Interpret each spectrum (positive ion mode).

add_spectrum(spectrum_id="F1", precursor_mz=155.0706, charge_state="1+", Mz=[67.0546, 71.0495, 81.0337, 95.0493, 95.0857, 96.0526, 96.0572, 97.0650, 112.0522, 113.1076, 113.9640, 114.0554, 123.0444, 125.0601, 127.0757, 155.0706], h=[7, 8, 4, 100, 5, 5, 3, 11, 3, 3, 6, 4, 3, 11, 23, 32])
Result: Composition C8H11O3+; not identified further. Retention time: 261 s.
Assigned peaks: m/z 155.0706 C8H11O3+ precursor; m/z 127.0757 C7H11O2+ loss of CO; m/z 125.0601 C7H9O2+ loss of CH2O; m/z 97.0650 C6H9O+ loss of C2H2O2; m/z 95.0493 C6H7O+ loss of C2H4O2; m/z 81.0337 C5H5O+ loss of C3H6O2; m/z 71.0495 C4H7O+ loss of C4H4O2; m/z 67.0546 C5H7+ loss of C3H4O3

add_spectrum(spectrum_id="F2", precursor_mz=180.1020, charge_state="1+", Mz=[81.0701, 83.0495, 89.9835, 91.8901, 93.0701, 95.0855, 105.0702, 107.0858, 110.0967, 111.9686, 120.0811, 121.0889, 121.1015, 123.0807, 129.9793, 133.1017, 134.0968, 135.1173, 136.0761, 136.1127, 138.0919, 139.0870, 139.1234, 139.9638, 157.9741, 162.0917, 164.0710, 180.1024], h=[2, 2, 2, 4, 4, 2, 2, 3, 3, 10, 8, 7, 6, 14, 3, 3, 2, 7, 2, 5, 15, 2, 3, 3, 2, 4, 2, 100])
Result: Composition C10H14NO2+; not identified further. Retention time: 265 s.
Assigned peaks: m/z 180.1024 C10H14NO2+ precursor; m/z 164.0710 C9H10NO2+ loss of CH4; m/z 162.0917 C10H12NO+ loss of H2O; m/z 138.0919 C8H12NO+ loss of C2H2O; m/z 136.1127 C9H14N+ loss of CO2; m/z 136.0761 C8H10NO+ loss of C2H4O; m/z 134.0968 C9H12N+ loss of CH2O2; m/z 123.0807 C8H11O+ loss of C2H3NO; m/z 121.1015 C9H13+ loss of CHNO2; m/z 121.0889 C8H11N+•; m/z 120.0811 C8H10N+ loss of C2H4O2; m/z 110.0967 C7H12N+ loss of C3H2O2; m/z 107.0858 C8H11+ loss of C2H3NO2; m/z 105.0702 C8H9+ loss of C2H5NO2; m/z 95.0855 C7H11+ loss of C3H3NO2; m/z 93.0701 C7H9+ loss of C3H5NO2; m/z 83.0495 C5H7O+ loss of C5H7NO; m/z 81.0701 C6H9+ loss of C4H5NO2

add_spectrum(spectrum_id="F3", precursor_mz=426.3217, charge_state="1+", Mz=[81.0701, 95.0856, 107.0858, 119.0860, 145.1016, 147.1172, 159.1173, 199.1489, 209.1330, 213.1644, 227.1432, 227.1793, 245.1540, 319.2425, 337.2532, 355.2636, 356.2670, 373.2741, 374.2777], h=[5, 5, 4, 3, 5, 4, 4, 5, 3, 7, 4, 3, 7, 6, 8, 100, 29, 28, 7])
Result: [M+NH4]+ of cholic acid (C24H40O5); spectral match. CC(CCC(=O)O)C1CCC2C3C(O)CC4CC(O)CCC4(C)C3CC(O)C12C. Retention time: 266 s.
Assigned peaks: m/z 373.2741 C24H37O3+ loss of 2 H2O + NH3; m/z 355.2636 C24H35O2+ loss of H9NO3; m/z 337.2532 C24H33O+ loss of H11NO4; m/z 227.1793 C17H23+ loss of C7H21NO5; m/z 227.1432 C16H19O+ loss of C8H25NO4; m/z 213.1644 C16H21+; m/z 209.1330 C16H17+; m/z 199.1489 C15H19+; m/z 159.1173 C12H15+; m/z 147.1172 C11H15+; m/z 145.1016 C11H13+; m/z 119.0860 C9H11+; m/z 107.0858 C8H11+; m/z 95.0856 C7H11+; m/z 81.0701 C6H9+

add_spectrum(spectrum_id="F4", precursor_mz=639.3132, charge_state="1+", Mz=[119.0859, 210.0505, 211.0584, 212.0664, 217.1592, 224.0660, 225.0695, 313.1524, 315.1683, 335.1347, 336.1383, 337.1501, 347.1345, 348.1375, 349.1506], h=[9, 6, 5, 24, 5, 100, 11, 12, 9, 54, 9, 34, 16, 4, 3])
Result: No confident match or formula. Retention time: 270 s.

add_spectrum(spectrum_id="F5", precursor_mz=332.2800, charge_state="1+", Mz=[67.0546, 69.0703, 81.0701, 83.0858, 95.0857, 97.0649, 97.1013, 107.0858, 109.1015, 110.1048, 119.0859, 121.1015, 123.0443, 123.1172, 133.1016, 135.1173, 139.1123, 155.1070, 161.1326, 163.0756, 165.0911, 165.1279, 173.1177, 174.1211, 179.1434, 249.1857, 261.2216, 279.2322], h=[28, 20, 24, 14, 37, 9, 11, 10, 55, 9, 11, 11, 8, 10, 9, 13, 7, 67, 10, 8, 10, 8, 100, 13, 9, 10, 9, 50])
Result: Likely formula C18H34O4 ([M+NH4]+, ion C18H38NO4+). Retention time: 270 s.
Assigned peaks: m/z 279.2322 C18H31O2+ loss of 2 H2O + NH3; m/z 261.2216 C18H29O+ loss of H9NO3; m/z 179.1434 C12H19O+ loss of C6H19NO3; m/z 173.1177 C9H17O3+ loss of C9H21NO; m/z 165.1279 C11H17O+ loss of C7H21NO3; m/z 165.0911 C10H13O2+ loss of C8H25NO2; m/z 161.1326 C12H17+ loss of C6H21NO4; m/z 155.1070 C9H15O2+ loss of C9H23NO2; m/z 139.1123 C9H15O+ loss of C9H23NO3; m/z 135.1173 C10H15+ loss of C8H23NO4; m/z 133.1016 C10H13+ loss of C8H25NO4; m/z 123.1172 C9H15+; m/z 123.0443 C7H7O2+; m/z 121.1015 C9H13+; m/z 119.0859 C9H11+; m/z 109.1015 C8H13+; m/z 107.0858 C8H11+; m/z 97.1013 C7H13+; m/z 97.0649 C6H9O+; m/z 95.0857 C7H11+; m/z 83.0858 C6H11+; m/z 81.0701 C6H9+; m/z 69.0703 C5H9+; m/z 67.0546 C5H7+

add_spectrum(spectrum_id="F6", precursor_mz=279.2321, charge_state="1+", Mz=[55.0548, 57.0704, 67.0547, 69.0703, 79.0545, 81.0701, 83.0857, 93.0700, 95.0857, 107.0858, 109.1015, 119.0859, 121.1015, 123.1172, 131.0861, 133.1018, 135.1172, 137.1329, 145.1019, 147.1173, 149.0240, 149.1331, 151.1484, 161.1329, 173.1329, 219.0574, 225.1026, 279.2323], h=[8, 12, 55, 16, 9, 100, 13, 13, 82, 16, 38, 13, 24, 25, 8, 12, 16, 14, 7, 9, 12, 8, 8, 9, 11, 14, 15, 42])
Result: Composition C18H31O2+; not identified further. Likely class: Fatty Acyls. Retention time: 271 s.
Assigned peaks: m/z 279.2323 C18H31O2+ precursor; m/z 161.1329 C12H17+ loss of C6H14O2; m/z 151.1484 C11H19+ loss of C7H12O2; m/z 149.1331 C11H17+ loss of C7H14O2; m/z 147.1173 C11H15+ loss of C7H16O2; m/z 145.1019 C11H13+ loss of C7H18O2; m/z 137.1329 C10H17+ loss of C8H14O2; m/z 135.1172 C10H15+ loss of C8H16O2; m/z 133.1018 C10H13+ loss of C8H18O2; m/z 131.0861 C10H11+ loss of C8H20O2; m/z 123.1172 C9H15+ loss of C9H16O2; m/z 121.1015 C9H13+ loss of C9H18O2; m/z 119.0859 C9H11+ loss of C9H20O2; m/z 109.1015 C8H13+ loss of C10H18O2; m/z 107.0858 C8H11+ loss of C10H20O2; m/z 95.0857 C7H11+ loss of C11H20O2; m/z 93.0700 C7H9+ loss of C11H22O2; m/z 83.0857 C6H11+ loss of C12H20O2; m/z 81.0701 C6H9+ loss of C12H22O2; m/z 79.0545 C6H7+; m/z 69.0703 C5H9+; m/z 67.0547 C5H7+; m/z 57.0704 C4H9+; m/z 55.0548 C4H7+

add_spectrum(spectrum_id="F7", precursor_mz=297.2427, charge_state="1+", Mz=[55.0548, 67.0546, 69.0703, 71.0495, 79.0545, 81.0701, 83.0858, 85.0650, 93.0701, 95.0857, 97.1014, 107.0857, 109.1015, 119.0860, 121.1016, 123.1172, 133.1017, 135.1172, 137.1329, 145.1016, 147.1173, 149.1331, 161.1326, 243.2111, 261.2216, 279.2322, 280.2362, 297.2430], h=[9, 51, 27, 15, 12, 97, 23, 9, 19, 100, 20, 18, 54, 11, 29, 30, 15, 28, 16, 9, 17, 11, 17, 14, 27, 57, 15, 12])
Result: Composition C18H33O3+; not identified further. Retention time: 275 s.
Assigned peaks: m/z 297.2430 C18H33O3+ precursor; m/z 279.2322 C18H31O2+ loss of H2O; m/z 261.2216 C18H29O+ loss of 2 H2O; m/z 243.2111 C18H27+ loss of 3 H2O; m/z 161.1326 C12H17+ loss of C6H16O3; m/z 149.1331 C11H17+ loss of C7H16O3; m/z 147.1173 C11H15+ loss of C7H18O3; m/z 145.1016 C11H13+ loss of C7H20O3; m/z 137.1329 C10H17+ loss of C8H16O3; m/z 135.1172 C10H15+ loss of C8H18O3; m/z 133.1017 C10H13+ loss of C8H20O3; m/z 123.1172 C9H15+ loss of C9H18O3; m/z 121.1016 C9H13+ loss of C9H20O3; m/z 119.0860 C9H11+ loss of C9H22O3; m/z 109.1015 C8H13+ loss of C10H20O3; m/z 107.0857 C8H11+ loss of C10H22O3; m/z 97.1014 C7H13+; m/z 95.0857 C7H11+; m/z 93.0701 C7H9+; m/z 85.0650 C5H9O+; m/z 83.0858 C6H11+; m/z 81.0701 C6H9+; m/z 79.0545 C6H7+; m/z 71.0495 C4H7O+; m/z 69.0703 C5H9+; m/z 67.0546 C5H7+; m/z 55.0548 C4H7+

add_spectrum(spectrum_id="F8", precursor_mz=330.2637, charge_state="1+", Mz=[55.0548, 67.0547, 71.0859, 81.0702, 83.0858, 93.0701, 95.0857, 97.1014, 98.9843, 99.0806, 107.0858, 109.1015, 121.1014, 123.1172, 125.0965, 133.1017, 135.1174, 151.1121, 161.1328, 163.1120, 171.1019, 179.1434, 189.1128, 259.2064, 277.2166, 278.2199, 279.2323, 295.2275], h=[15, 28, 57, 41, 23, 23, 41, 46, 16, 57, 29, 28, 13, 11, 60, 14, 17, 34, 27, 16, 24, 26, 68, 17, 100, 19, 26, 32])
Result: Likely formula C18H32O4 ([M+NH4]+, ion C18H36NO4+). Retention time: 276 s.
Assigned peaks: m/z 295.2275 C18H31O3+ loss of H2O + NH3; m/z 277.2166 C18H29O2+ loss of 2 H2O + NH3; m/z 259.2064 C18H27O+ loss of H9NO3; m/z 189.1128 C9H17O4+ loss of C9H19N; m/z 179.1434 C12H19O+ loss of C6H17NO3; m/z 171.1019 C9H15O3+ loss of C9H21NO; m/z 163.1120 C11H15O+ loss of C7H21NO3; m/z 161.1328 C12H17+ loss of C6H19NO4; m/z 151.1121 C10H15O+ loss of C8H21NO3; m/z 135.1174 C10H15+ loss of C8H21NO4; m/z 133.1017 C10H13+ loss of C8H23NO4; m/z 125.0965 C8H13O+; m/z 123.1172 C9H15+; m/z 121.1014 C9H13+; m/z 109.1015 C8H13+; m/z 107.0858 C8H11+; m/z 99.0806 C6H11O+; m/z 97.1014 C7H13+; m/z 95.0857 C7H11+; m/z 93.0701 C7H9+; m/z 83.0858 C6H11+; m/z 81.0702 C6H9+; m/z 71.0859 C5H11+; m/z 67.0547 C5H7+; m/z 55.0548 C4H7+

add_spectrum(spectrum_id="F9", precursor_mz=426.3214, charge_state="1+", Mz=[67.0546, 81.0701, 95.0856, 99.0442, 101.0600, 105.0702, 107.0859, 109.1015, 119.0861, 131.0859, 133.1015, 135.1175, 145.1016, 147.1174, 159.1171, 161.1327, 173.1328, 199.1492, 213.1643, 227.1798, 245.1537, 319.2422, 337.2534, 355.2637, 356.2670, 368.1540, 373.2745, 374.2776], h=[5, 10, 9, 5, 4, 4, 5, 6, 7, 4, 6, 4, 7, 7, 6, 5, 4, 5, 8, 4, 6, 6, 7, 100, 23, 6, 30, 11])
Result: Formula C24H40O5, ion [M+NH4]+. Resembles cholic acid (CC(CCC(=O)O)C1CCC2C3C(O)CC4CC(O)CCC4(C)C3CC(O)C12C) but not peak for peak; possibly an isomer. Retention time: 277 s.
Assigned peaks: m/z 373.2745 C24H37O3+ loss of 2 H2O + NH3; m/z 355.2637 C24H35O2+ loss of H9NO3; m/z 337.2534 C24H33O+ loss of H11NO4; m/z 227.1798 C17H23+ loss of C7H21NO5; m/z 213.1643 C16H21+; m/z 199.1492 C15H19+; m/z 173.1328 C13H17+; m/z 161.1327 C12H17+; m/z 159.1171 C12H15+; m/z 147.1174 C11H15+; m/z 145.1016 C11H13+; m/z 135.1175 C10H15+; m/z 133.1015 C10H13+; m/z 131.0859 C10H11+; m/z 119.0861 C9H11+; m/z 107.0859 C8H11+; m/z 105.0702 C8H9+; m/z 101.0600 C5H9O2+; m/z 95.0856 C7H11+; m/z 81.0701 C6H9+

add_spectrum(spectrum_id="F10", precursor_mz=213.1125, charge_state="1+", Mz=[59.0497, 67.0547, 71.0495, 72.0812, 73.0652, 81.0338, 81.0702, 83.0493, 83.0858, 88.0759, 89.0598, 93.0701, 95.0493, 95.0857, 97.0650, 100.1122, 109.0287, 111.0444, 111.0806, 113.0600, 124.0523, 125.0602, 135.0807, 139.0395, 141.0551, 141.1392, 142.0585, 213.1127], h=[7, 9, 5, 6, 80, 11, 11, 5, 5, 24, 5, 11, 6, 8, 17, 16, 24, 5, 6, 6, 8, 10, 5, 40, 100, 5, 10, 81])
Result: Best ion formula, uncertain: C11H17O4+. Retention time: 278 s.
Assigned peaks: m/z 213.1127 C11H17O4+ precursor; m/z 141.0551 C7H9O3+ loss of C4H8O; m/z 139.0395 C7H7O3+ loss of C4H10O; m/z 135.0807 C9H11O+ loss of C2H6O3; m/z 125.0602 C7H9O2+ loss of C4H8O2; m/z 113.0600 C6H9O2+ loss of C5H8O2; m/z 111.0806 C7H11O+ loss of C4H6O3; m/z 111.0444 C6H7O2+ loss of C5H10O2; m/z 109.0287 C6H5O2+ loss of C5H12O2; m/z 97.0650 C6H9O+ loss of C5H8O3; m/z 95.0857 C7H11+ loss of C4H6O4; m/z 95.0493 C6H7O+ loss of C5H10O3; m/z 93.0701 C7H9+ loss of C4H8O4; m/z 89.0598 C4H9O2+ loss of C7H8O2; m/z 83.0858 C6H11+ loss of C5H6O4; m/z 83.0493 C5H7O+ loss of C6H10O3; m/z 81.0702 C6H9+ loss of C5H8O4; m/z 81.0338 C5H5O+ loss of C6H12O3; m/z 73.0652 C4H9O+ loss of C7H8O3; m/z 71.0495 C4H7O+ loss of C7H10O3; m/z 67.0547 C5H7+ loss of C6H10O4; m/z 59.0497 C3H7O+ loss of C8H10O3

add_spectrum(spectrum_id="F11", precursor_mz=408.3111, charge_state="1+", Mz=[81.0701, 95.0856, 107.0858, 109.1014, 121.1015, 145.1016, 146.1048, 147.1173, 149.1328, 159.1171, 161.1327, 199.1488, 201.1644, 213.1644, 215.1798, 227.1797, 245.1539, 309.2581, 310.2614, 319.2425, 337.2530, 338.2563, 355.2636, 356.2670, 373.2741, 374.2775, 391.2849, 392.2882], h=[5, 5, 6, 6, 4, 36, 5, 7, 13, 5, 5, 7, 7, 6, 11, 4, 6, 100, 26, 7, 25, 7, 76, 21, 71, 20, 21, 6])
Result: Level 3: C24H38O4 | [M+NH4]+ | 12-Ketolithocholic acid or isomer | CC(CCC(=O)O)C1CCC2C3CCC4CC(O)CCC4(C)C3CC(=O)C12C. Retention time: 280 s.
Assigned peaks: m/z 391.2849 C24H39O4+ loss of NH3; m/z 373.2741 C24H37O3+ loss of H2O + NH3; m/z 355.2636 C24H35O2+ loss of 2 H2O + NH3; m/z 337.2530 C24H33O+ loss of H9NO3; m/z 309.2581 C23H33+ loss of CH9NO4; m/z 215.1798 C16H23+ loss of C8H19NO4; m/z 213.1644 C16H21+ loss of C8H21NO4; m/z 201.1644 C15H21+; m/z 199.1488 C15H19+; m/z 161.1327 C12H17+; m/z 159.1171 C12H15+; m/z 149.1328 C11H17+; m/z 147.1173 C11H15+; m/z 145.1016 C11H13+; m/z 121.1015 C9H13+; m/z 109.1014 C8H13+; m/z 107.0858 C8H11+; m/z 95.0856 C7H11+; m/z 81.0701 C6H9+

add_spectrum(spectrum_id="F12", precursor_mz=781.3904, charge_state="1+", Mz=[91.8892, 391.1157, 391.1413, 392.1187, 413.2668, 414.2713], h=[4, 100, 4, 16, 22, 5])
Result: No annotation. Retention time: 281 s.

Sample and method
Source: Homo sapiens
Acquired on: Q Exactive
Preparation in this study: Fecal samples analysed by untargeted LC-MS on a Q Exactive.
Clinical group: inflammatory bowel disease
Material: feces
Study: IBD Stool Samples Metabolomics
